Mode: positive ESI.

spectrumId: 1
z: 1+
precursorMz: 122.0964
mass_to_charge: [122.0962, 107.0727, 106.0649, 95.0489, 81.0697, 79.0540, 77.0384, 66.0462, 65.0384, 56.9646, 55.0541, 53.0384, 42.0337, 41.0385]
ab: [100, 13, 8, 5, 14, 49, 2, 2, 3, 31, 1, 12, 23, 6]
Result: Ion C8H12N+, likely [M+H]+ of C8H11N; structure open. Eluted at 10.9 min. Energy setting: 45.
Ranked candidates for C8H11N [M+H]+: 57% 2,4,6-Trimethylpyridine, Cc1cc(C)nc(C)c1; 5% 2,3,6-trimethylpyridine, Cc1ccc(C)c(C)n1; 38% other
Fragment ions: m/z 122.0962 precursor; m/z 107.0727 C7H9N+•; m/z 106.0649 C7H8N+ loss of CH4; m/z 81.0697 C6H9+ loss of C2H3N; m/z 79.0540 C6H7+ loss of C2H5N; m/z 77.0384 C6H5+ loss of C2H7N; m/z 65.0384 C5H5+ loss of C3H7N; m/z 53.0384 C4H5+ loss of C4H7N; m/z 42.0337 C2H4N+ loss of C6H8; m/z 41.0385 C3H5+ loss of C5H7N

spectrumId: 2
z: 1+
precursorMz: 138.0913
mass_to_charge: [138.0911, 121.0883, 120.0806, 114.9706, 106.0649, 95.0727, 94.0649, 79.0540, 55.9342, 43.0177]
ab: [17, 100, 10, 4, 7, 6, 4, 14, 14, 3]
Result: Composition C8H12NO+; not identified further. Eluted at 10.8 min. Energy setting: 45.
Ranked candidates: 17% 2,4,6-Trimethylpyridine 1-oxide, Cc1cc(C)[n+]([O-])c(C)c1 as [M+H]+; 6% 1-hydroxy-2,3,6-trimethylpyridin-1-ium, Cc1ccc(C)[n+](O)c1C as [M]+; 77% other
Fragment ions: m/z 138.0911 precursor; m/z 121.0883 C8H11N+•; m/z 120.0806 C8H10N+ loss of H2O; m/z 106.0649 C7H8N+ loss of CH4O; m/z 94.0649 C6H8N+ loss of C2H4O; m/z 79.0540 C6H7+ loss of C2H5NO

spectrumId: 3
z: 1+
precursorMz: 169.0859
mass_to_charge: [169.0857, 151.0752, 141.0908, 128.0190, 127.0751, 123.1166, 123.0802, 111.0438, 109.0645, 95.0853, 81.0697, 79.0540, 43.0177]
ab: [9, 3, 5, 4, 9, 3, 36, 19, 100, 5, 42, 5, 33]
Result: Ion C9H13O3+, likely [M+H]+ of C9H12O3; structure open. Eluted at 10.9 min. Energy setting: 20.
Ranked candidates for C9H12O3 [M+H]+: 27% 3-methyl-2-(3-oxobutyl)-2H-furan-5-one, CC(=O)CCC1OC(=O)C=C1C; 14% 3,5-dimethyl-5-(2-oxopropyl)furan-2-one, CC(=O)CC1(C)C=C(C)C(=O)O1; 5% CC(=O)CCC1=C(C)COC1=O (in silico); 54% other
Fragment ions: m/z 169.0857 precursor; m/z 141.0908 C8H13O2+ loss of CO; m/z 127.0751 C7H11O2+ loss of C2H2O; m/z 123.0802 C8H11O+ loss of CH2O2; m/z 111.0438 C6H7O2+ loss of C3H6O; m/z 109.0645 C7H9O+ loss of C2H4O2; m/z 95.0853 C7H11+ loss of C2H2O3; m/z 81.0697 C6H9+ loss of C3H4O3; m/z 79.0540 C6H7+ loss of C3H6O3; m/z 43.0177 C2H3O+

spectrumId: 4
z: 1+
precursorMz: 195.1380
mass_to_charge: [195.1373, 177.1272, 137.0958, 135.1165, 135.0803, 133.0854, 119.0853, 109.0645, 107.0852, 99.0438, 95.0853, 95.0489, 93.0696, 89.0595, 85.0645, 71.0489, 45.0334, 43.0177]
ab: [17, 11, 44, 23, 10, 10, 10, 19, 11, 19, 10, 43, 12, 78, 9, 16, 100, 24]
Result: Ion C12H19O2+, likely [M+H]+ of C12H18O2; structure open. Eluted at 10.9 min. Energy setting: 20.
Fragment ions: m/z 195.1373 precursor; m/z 177.1272 C12H17O+ loss of H2O; m/z 137.0958 C9H13O+ loss of C3H6O; m/z 135.1165 C10H15+ loss of C2H4O2; m/z 135.0803 C9H11O+ loss of C3H8O; m/z 119.0853 C9H11+ loss of C3H8O2; m/z 109.0645 C7H9O+ loss of C5H10O; m/z 107.0852 C8H11+ loss of C4H8O2; m/z 99.0438 C5H7O2+ loss of C7H12; m/z 95.0853 C7H11+; m/z 95.0489 C6H7O+; m/z 93.0696 C7H9+; m/z 85.0645 C5H9O+; m/z 71.0489 C4H7O+; m/z 45.0334 C2H5O+; m/z 43.0177 C2H3O+

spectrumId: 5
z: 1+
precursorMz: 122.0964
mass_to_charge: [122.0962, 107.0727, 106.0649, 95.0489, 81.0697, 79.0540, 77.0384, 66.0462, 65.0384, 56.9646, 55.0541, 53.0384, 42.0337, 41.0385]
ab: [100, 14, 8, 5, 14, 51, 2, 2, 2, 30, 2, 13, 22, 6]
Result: Ion C8H12N+, likely [M+H]+ of C8H11N; structure open. Eluted at 10.8 min. Energy setting: 45.
Ranked candidates for C8H11N [M+H]+: 57% 2,4,6-Trimethylpyridine, Cc1cc(C)nc(C)c1; 5% 2,3,6-trimethylpyridine, Cc1ccc(C)c(C)n1; 38% other
Fragment ions: m/z 122.0962 precursor; m/z 107.0727 C7H9N+•; m/z 106.0649 C7H8N+ loss of CH4; m/z 81.0697 C6H9+ loss of C2H3N; m/z 79.0540 C6H7+ loss of C2H5N; m/z 77.0384 C6H5+ loss of C2H7N; m/z 65.0384 C5H5+ loss of C3H7N; m/z 53.0384 C4H5+ loss of C4H7N; m/z 42.0337 C2H4N+ loss of C6H8; m/z 41.0385 C3H5+ loss of C5H7N

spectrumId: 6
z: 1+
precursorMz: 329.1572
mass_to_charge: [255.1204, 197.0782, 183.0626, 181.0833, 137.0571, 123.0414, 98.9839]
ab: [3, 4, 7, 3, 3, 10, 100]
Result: Composition C14H26NaO7+; not identified further. Another ion of the same compound would help confirm this. Eluted at 10.7 min. Energy setting: 35.
Fragment ions: m/z 197.0782 C8H14NaO4+; m/z 183.0626 C7H12NaO4+; m/z 123.0414 C5H8NaO2+

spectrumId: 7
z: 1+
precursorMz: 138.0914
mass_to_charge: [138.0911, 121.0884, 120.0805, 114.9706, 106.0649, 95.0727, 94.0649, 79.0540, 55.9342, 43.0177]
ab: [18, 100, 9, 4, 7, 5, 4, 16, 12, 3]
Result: Composition C8H12NO+; not identified further. Eluted at 10.9 min. Energy setting: 45.
Ranked candidates: 17% 2,4,6-Trimethylpyridine 1-oxide, Cc1cc(C)[n+]([O-])c(C)c1 as [M+H]+; 6% 1-hydroxy-2,3,6-trimethylpyridin-1-ium, Cc1ccc(C)[n+](O)c1C as [M]+; 77% other
Fragment ions: m/z 138.0911 precursor; m/z 121.0884 C8H11N+•; m/z 120.0805 C8H10N+ loss of H2O; m/z 106.0649 C7H8N+ loss of CH4O; m/z 94.0649 C6H8N+ loss of C2H4O; m/z 79.0540 C6H7+ loss of C2H5NO

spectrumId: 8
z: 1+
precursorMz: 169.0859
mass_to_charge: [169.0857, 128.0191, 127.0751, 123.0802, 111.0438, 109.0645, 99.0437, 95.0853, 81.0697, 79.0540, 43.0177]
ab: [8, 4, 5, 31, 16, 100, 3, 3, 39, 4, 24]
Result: Ion C9H13O3+, likely [M+H]+ of C9H12O3; structure open. Eluted at 10.8 min. Energy setting: 20.
Ranked candidates for C9H12O3 [M+H]+: 27% 3-methyl-2-(3-oxobutyl)-2H-furan-5-one, CC(=O)CCC1OC(=O)C=C1C; 14% 3,5-dimethyl-5-(2-oxopropyl)furan-2-one, CC(=O)CC1(C)C=C(C)C(=O)O1; 5% CC(=O)CCC1=C(C)COC1=O (in silico); 54% other
Fragment ions: m/z 169.0857 precursor; m/z 127.0751 C7H11O2+ loss of C2H2O; m/z 123.0802 C8H11O+ loss of CH2O2; m/z 111.0438 C6H7O2+ loss of C3H6O; m/z 109.0645 C7H9O+ loss of C2H4O2; m/z 81.0697 C6H9+ loss of C3H4O3; m/z 79.0540 C6H7+ loss of C3H6O3; m/z 43.0177 C2H3O+

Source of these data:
Source: Homo sapiens
Mass spectrometer: Thermo Orbitrap Fusion Lumos Tribrid
Sample metadata: health: leukemia, short-term responder to CD19 CAR T therapy; method: reversed-phase positive mode; treatment: rapamycin (mTOR inhibitor); material: CAR-T cells; outcome: Short term responders
Project: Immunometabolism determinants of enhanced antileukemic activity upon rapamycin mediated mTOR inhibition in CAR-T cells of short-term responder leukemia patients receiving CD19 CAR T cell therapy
